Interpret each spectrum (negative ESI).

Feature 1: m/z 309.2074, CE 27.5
80.0268 (9), 81.0344 (8, C5H5O-), 83.0503 (35, C5H7O-), 84.0216 (14), 99.0818 (7, C6H11O-), 127.1132 (6, C8H15O-), 137.0974 (50, C9H13O-), 139.1129 (9, C9H15O-), 151.0763 (7, C9H11O2-), 152.0843 (19, C9H12O2-•), 153.0920 (9, C9H13O2-), 155.1079 (48, C9H15O2-), 156.1121 (5), 171.1028 (51, C9H15O3-), 193.1235 (26, C12H17O2-), 209.1545 (17, C13H21O2-), 247.2067 (8, C17H27O- (CH2O3 lost)), 263.2015 (7, C17H27O2- (CH2O2 lost)), 265.2183 (8, C17H29O2- (CO2 lost)), 291.1970 (100, C18H27O3- (H2O lost)), 292.1992 (7), 309.2075 (66, C18H29O4- (precursor))
Annotation: Ion formula C18H29O4-; adduct and structure open. Estimated probability 1.00.

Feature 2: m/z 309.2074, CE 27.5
97.0657 (2, C6H9O-), 113.0975 (2, C7H13O-), 115.0769 (3, C6H11O2-), 126.0688 (2), 141.0919 (2), 152.0850 (2), 165.1290 (3, C11H17O-), 167.1444 (2, C11H19O-), 181.1241 (5, C11H17O2-), 183.1391 (2), 195.1394 (2, C12H19O2-), 209.1561 (2), 211.1336 (5, C12H19O3- (C6H10O lost)), 221.1552 (2, C14H21O2- (C4H8O2 lost)), 229.1428 (2), 240.1366 (3), 247.2071 (6, C17H27O- (CH2O3 lost)), 273.1862 (4, C18H25O2- (2 H2O lost)), 281.2098 (1), 291.1968 (46, C18H27O3- (H2O lost)), 292.1994 (3), 309.2073 (100, C18H29O4- (precursor))
Annotation: Ion formula C18H29O4-; adduct and structure open. Likely class: Fatty Acyls. Estimated probability 1.00.

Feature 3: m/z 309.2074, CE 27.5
69.0344 (8, C4H5O-), 83.0502 (4, C5H7O-), 85.0296 (4, C4H5O2-), 97.0296 (66, C5H5O2-), 99.0089 (6, C4H3O3-), 111.0816 (4, C7H11O-), 119.0867 (6, C9H11-), 137.0974 (25, C9H13O-), 151.0403 (14, C8H7O3-), 151.0766 (8, C9H11O2-), 152.0845 (47, C9H12O2-•), 171.1029 (45, C9H15O3-), 208.1111 (5), 209.1547 (46, C13H21O2-), 221.1185 (5, C13H17O3- (C5H12O lost)), 239.1296 (5, C13H19O4- (C5H10 lost)), 247.1697 (4, C16H23O2- (C2H6O2 lost)), 252.1003 (8), 265.1810 (8, C16H25O3- (C2H4O lost)), 273.1868 (6, C18H25O2- (2 H2O lost)), 291.1964 (32, C18H27O3- (H2O lost)), 309.2074 (100, C18H29O4- (precursor))
Annotation: Ion formula C18H29O4-; adduct and structure open. Estimated probability 1.00.

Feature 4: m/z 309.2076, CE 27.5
57.0346 (2), 59.0139 (2), 67.0189 (1), 96.9604 (2), 97.0658 (1), 111.0814 (1), 121.1026 (13, C9H13-), 125.0974 (8, C8H13O-), 137.0972 (3), 162.0562 (3), 167.1445 (1), 171.1025 (6, C9H15O3-), 185.1185 (10, C10H17O3-), 195.1394 (2), 197.1180 (6, C11H17O3-), 211.1341 (67, C12H19O3- (C6H10O lost)), 212.1387 (3), 247.2063 (2), 278.0454 (1), 291.1969 (100, C18H27O3- (H2O lost)), 292.2004 (9), 309.2077 (14, C18H29O4- (precursor))
Annotation: Ion formula C18H29O4-; adduct and structure open. Estimated probability 1.00.

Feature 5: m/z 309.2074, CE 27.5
59.0140 (9, C2H3O2-), 61.9883 (7), 69.0347 (7, C4H5O-), 80.0268 (7), 96.9603 (10), 123.0817 (17, C8H11O-), 125.0975 (14, C8H13O-), 127.1131 (9, C8H15O-), 137.0975 (20, C9H13O-), 151.0402 (14, C8H7O3-), 151.0767 (15, C9H11O2-), 152.0843 (38, C9H12O2-•), 155.1079 (42, C9H15O2-), 171.1027 (100, C9H15O3-), 185.1184 (87, C10H17O3-), 209.1547 (32, C13H21O2-), 212.1064 (8), 247.2072 (7, C17H27O- (CH2O3 lost)), 252.1023 (8), 281.2117 (12, C17H29O3- (CO lost)), 291.1965 (51, C18H27O3- (H2O lost)), 309.2078 (40, C18H29O4- (precursor))
Annotation: Ion formula C18H29O4-; adduct and structure open. Estimated probability 1.00.

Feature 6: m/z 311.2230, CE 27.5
57.0344 (3), 116.9360 (1), 121.1023 (2), 125.0973 (4, C8H13O-), 127.1131 (7, C8H15O-), 137.0971 (2), 139.1130 (15, C9H15O-), 155.1082 (4, C9H15O2-), 165.0916 (1), 171.1028 (78, C9H15O3-), 172.1062 (2), 183.1029 (6, C10H15O3-), 183.1396 (1), 185.1182 (14, C10H17O3-), 197.1192 (2), 201.1137 (12, C10H17O4-), 211.1344 (3, C12H19O3-), 252.1955 (1), 266.9955 (1), 275.2008 (6, C18H27O2- (2 H2O lost)), 293.2126 (21, C18H29O3- (H2O lost)), 311.2230 (100, C18H31O4- (precursor))
Annotation: Ion formula C18H31O4-; adduct and structure open. Estimated probability 1.00.

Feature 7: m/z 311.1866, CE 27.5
59.0138 (2), 61.9884 (1), 71.0502 (1), 84.0218 (3), 97.0661 (1), 109.0662 (3), 111.0816 (1), 121.0300 (1), 153.1288 (1), 157.0872 (3), 167.1444 (2), 183.1023 (2), 183.1391 (7, C11H19O2-), 223.2075 (2), 249.1864 (5, C16H25O2- (CH2O3 lost)), 267.1965 (100, C16H27O3- (CO2 lost)), 268.1997 (7), 275.1657 (7, C17H23O3- (2 H2O lost)), 293.1765 (37, C17H25O4- (H2O lost)), 293.2119 (5), 294.1801 (3), 311.1861 (32, C17H27O5- (precursor))
Annotation: Ion C17H27O5-, likely [M-H]- of C17H28O5; structure open. Estimated probability 0.97.
Possible structures for C17H28O5 [M-H]- (probability): 11-(2-hydroxy-3,4-dimethyl-5-oxofuran-2-yl)undecanoic acid, CC1=C(C)C(O)(CCCCCCCCCCC(=O)O)OC1=O (0.35) | none of these (0.65)

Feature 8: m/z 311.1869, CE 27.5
58.0060 (3), 69.0346 (1), 71.0503 (25, C4H7O-), 97.0297 (8, C5H5O2-), 115.0403 (100, C5H7O3-), 116.0437 (2), 127.0768 (1), 183.1392 (8, C11H19O2-), 195.1392 (3), 201.1134 (5, C10H17O4-), 213.1499 (17, C12H21O3- (C5H6O2 lost)), 241.1455 (1), 293.2120 (2)
Annotation: Ion formula C17H27O5-; adduct and structure open. Estimated probability 0.90.

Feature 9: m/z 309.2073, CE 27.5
59.0139 (7, C2H3O2-), 80.0269 (7), 96.9603 (5), 99.0091 (5, C4H3O3-), 123.0817 (21, C8H11O-), 125.0972 (21, C8H13O-), 127.1132 (7, C8H15O-), 137.0971 (13, C9H13O-), 139.1129 (6, C9H15O-), 151.0408 (8, C8H7O3-), 152.0843 (18, C9H12O2-•), 155.1081 (50, C9H15O2-), 167.1078 (8, C10H15O2-), 171.1029 (100, C9H15O3-), 185.1185 (83, C10H17O3-), 209.1554 (20, C13H21O2-), 247.2068 (7, C17H27O- (CH2O3 lost)), 263.2018 (11, C17H27O2- (CH2O2 lost)), 265.2175 (6, C17H29O2- (CO2 lost)), 281.2123 (11, C17H29O3- (CO lost)), 291.1965 (35, C18H27O3- (H2O lost)), 309.2073 (42, C18H29O4- (precursor))
Annotation: Ion formula C18H29O4-; adduct and structure open. Estimated probability 1.00.

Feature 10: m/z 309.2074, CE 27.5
59.0137 (7, C2H3O2-), 69.0346 (7, C4H5O-), 97.0295 (4, C5H5O2-), 119.0868 (12, C9H11-), 125.0971 (7, C8H13O-), 135.0811 (4, C9H11O-), 137.0974 (29, C9H13O-), 151.0404 (4, C8H7O3-), 152.0845 (14, C9H12O2-•), 167.1073 (5, C10H15O2-), 171.1028 (100, C9H15O3-), 172.1064 (6), 183.1032 (5, C10H15O3-), 185.1184 (26, C10H17O3-), 201.1137 (7, C10H17O4-), 209.1548 (17, C13H21O2-), 213.1130 (8, C11H17O4- (C7H12 lost)), 251.1653 (5, C15H23O3- (C3H6O lost)), 265.1812 (4, C16H25O3- (C2H4O lost)), 273.1859 (7, C18H25O2- (2 H2O lost)), 291.1970 (64, C18H27O3- (H2O lost)), 309.2069 (43, C18H29O4- (precursor))
Annotation: Ion formula C18H29O4-; adduct and structure open. Estimated probability 1.00.

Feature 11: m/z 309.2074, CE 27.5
57.0344 (5, C3H5O-), 69.0346 (6, C4H5O-), 83.0506 (3), 97.0296 (33, C5H5O2-), 97.0660 (4), 125.0972 (4), 137.0972 (7, C9H13O-), 163.1131 (5, C11H15O-), 165.1288 (11, C11H17O-), 171.1029 (20, C9H15O3-), 181.1241 (4), 193.1238 (5, C12H17O2-), 195.1396 (8, C12H19O2-), 209.1181 (6, C12H17O3-), 221.1552 (5, C14H21O2- (C4H8O2 lost)), 223.1342 (6, C13H19O3- (C5H10O lost)), 227.1292 (6, C12H19O4- (C6H10 lost)), 247.2073 (11, C17H27O- (CH2O3 lost)), 273.1872 (5, C18H25O2- (2 H2O lost)), 291.1970 (100, C18H27O3- (H2O lost)), 292.2000 (8), 309.2075 (80, C18H29O4- (precursor))
Annotation: Ion formula C18H29O4-; adduct and structure open. Estimated probability 1.00.

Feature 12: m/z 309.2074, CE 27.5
59.0139 (6, C2H3O2-), 69.0346 (6, C4H5O-), 119.0867 (25, C9H11-), 125.0972 (9, C8H13O-), 127.1130 (4, C8H15O-), 135.0814 (3), 137.0973 (32, C9H13O-), 139.1128 (3), 155.1081 (4), 167.1076 (7, C10H15O2-), 171.1028 (100, C9H15O3-), 172.1062 (6), 183.1029 (6, C10H15O3-), 185.1185 (27, C10H17O3-), 195.1027 (4), 197.1184 (3), 201.1135 (7, C10H17O4-), 213.1137 (9, C11H17O4- (C7H12 lost)), 229.1967 (5, C17H25- (CH4O4 lost)), 273.1864 (12, C18H25O2- (2 H2O lost)), 291.1969 (28, C18H27O3- (H2O lost)), 309.2074 (62, C18H29O4- (precursor))
Annotation: Ion formula C18H29O4-; adduct and structure open. Likely class: Fatty Acyls. Estimated probability 1.00.

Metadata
Source given for the study: Clematis chinensis
MS platform: Q Exactive
Title: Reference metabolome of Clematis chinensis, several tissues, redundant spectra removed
